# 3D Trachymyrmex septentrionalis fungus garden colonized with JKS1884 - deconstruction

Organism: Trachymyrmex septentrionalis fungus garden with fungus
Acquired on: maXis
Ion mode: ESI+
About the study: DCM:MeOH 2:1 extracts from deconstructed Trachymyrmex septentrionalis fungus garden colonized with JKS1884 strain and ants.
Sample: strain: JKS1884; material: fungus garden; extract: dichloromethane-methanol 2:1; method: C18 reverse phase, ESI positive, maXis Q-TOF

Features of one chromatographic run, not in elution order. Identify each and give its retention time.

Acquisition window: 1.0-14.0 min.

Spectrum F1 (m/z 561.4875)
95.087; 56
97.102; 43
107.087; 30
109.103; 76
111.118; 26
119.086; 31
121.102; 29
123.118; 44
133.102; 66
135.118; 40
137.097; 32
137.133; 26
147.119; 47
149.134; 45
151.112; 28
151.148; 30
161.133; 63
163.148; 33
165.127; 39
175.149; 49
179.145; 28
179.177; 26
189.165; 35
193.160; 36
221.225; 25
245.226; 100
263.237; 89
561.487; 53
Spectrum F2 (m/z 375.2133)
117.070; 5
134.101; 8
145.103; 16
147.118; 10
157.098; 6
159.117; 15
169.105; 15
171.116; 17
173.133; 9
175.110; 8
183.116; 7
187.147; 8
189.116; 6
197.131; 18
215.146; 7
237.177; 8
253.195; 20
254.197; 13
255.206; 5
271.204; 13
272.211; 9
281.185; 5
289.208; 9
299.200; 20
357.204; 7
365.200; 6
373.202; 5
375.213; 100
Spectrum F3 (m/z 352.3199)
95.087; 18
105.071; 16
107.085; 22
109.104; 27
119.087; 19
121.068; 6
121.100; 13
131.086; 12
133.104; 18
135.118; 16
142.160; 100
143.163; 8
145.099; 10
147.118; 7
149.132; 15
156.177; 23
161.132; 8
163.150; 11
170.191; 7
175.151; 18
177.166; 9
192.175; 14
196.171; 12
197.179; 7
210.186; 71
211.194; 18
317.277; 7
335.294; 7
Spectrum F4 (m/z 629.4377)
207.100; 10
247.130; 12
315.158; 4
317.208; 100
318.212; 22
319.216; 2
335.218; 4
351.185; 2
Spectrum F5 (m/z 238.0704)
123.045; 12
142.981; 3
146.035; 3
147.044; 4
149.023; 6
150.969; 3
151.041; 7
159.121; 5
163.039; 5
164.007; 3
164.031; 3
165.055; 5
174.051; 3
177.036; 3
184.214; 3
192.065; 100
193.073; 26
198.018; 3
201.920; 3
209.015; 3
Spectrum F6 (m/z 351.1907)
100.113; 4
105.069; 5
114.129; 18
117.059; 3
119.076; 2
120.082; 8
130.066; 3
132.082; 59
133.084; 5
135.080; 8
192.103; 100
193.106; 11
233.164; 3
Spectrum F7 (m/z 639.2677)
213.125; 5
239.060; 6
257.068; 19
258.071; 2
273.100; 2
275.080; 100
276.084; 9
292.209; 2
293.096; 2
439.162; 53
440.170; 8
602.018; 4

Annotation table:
F1 (561.4875): The ion is C36H65O4+. Likely class: Fatty Acyls. Eluted at 7.4 min.
Peak assignments: 561.487: C36H65O4+ precursor; 263.237: C18H31O+; 245.226: C18H29+; 193.160: C13H21O+; 189.165: C14H21+; 175.149: C13H19+; 165.127: C11H17O+; 163.148: C12H19+; 161.133: C12H17+; 151.148: C11H19+; 151.112: C10H15O+; 149.134: C11H17+; 137.133: C10H17+; 137.097: C9H13O+; 135.118: C10H15+; 133.102: C10H13+; 121.102: C9H13+; 119.086: C9H11+; 111.118: C8H15+
F2 (375.2133): The ion is C20H32NaO5+. Eluted at 4.5 min.
Peak assignments: 375.213: C20H32NaO5+ precursor; 357.204: C20H30NaO4+ (H2O lost); 271.204: C17H28NaO+ (C3H4O4 lost); 253.195: C19H25+ (CH7NaO5 lost); 183.116: C14H15+ (C6H17NaO5 lost); 175.110: C10H16NaO+; 173.133: C13H17+; 171.116: C13H15+; 159.117: C12H15+; 147.118: C11H15+; 117.070: C9H9+
F3 (352.3199): The ion is C22H42NO2+. Eluted at 7.0 min.
Peak assignments: 335.294: C22H39O2+ (NH3 lost); 210.186: C13H24NO+ (C9H18O lost); 192.175: C13H22N+ (C9H20O2 lost); 170.191: C11H24N+ (C11H18O2 lost); 161.132: C12H17+ (C10H25NO2 lost); 149.132: C11H17+; 147.118: C11H15+; 142.160: C9H20N+; 135.118: C10H15+; 131.086: C10H11+; 107.085: C8H11+; 105.071: C8H9+
F4 (629.4377): The ion is C36H62NaO7+. This ion alone may not settle the call. Confidence 0.90. Eluted at 6.2 min.
Peak assignments: 317.208: C18H30NaO3+; 247.130: C13H20NaO3+; 207.100: C10H16NaO3+
F5 (238.0704): Likely formula C11H11NO5 ([M+H]+, ion C11H12NO5+). Likely class: Carboxylic acids and derivatives. Confidence 0.97. Eluted at 2.3 min.
Chance of each structure for C11H11NO5 [M+H]+: CC(C(=O)O)N1Cc2c(O)cc(O)cc2C1=O (in silico): 0.19; other: 0.81
Peak assignments: 193.073: C10H11NO3+•; 192.065: C10H10NO3+ (CH2O2 lost); 165.055: C9H9O3+ (C2H3NO2 lost); 163.039: C9H7O3+ (C2H5NO2 lost); 149.023: C8H5O3+ (C3H7NO2 lost); 123.045: C7H7O2+ (C4H5NO3 lost)
F6 (351.1907): Likely formula C18H26N2O5 ([M+H]+, ion C18H27N2O5+). Likely class: Carboxylic acids and derivatives. Confidence 0.93. Eluted at 3.5 min.
Chance of each structure for C18H26N2O5 [M+H]+: CC(C)CC(NC(=O)C(Cc1ccccc1)NCCC(=O)O)C(=O)O: 0.37; other: 0.63
Peak assignments: 192.103: C11H14NO2+ (C7H13NO3 lost); 135.080: C9H11O+; 132.082: C9H10N+; 120.082: C8H10N+; 105.069: C8H9+
F7 (639.2677): Ion C35H38F3N2O6+; neutral C35H37F3N2O6, RDBE 17; structure open. Eluted at 3.6 min.
Peak assignments: 439.162: C25H22F3N2O2+; 275.080: C15H10F3N2+; 213.125: C7H18FN2O4+
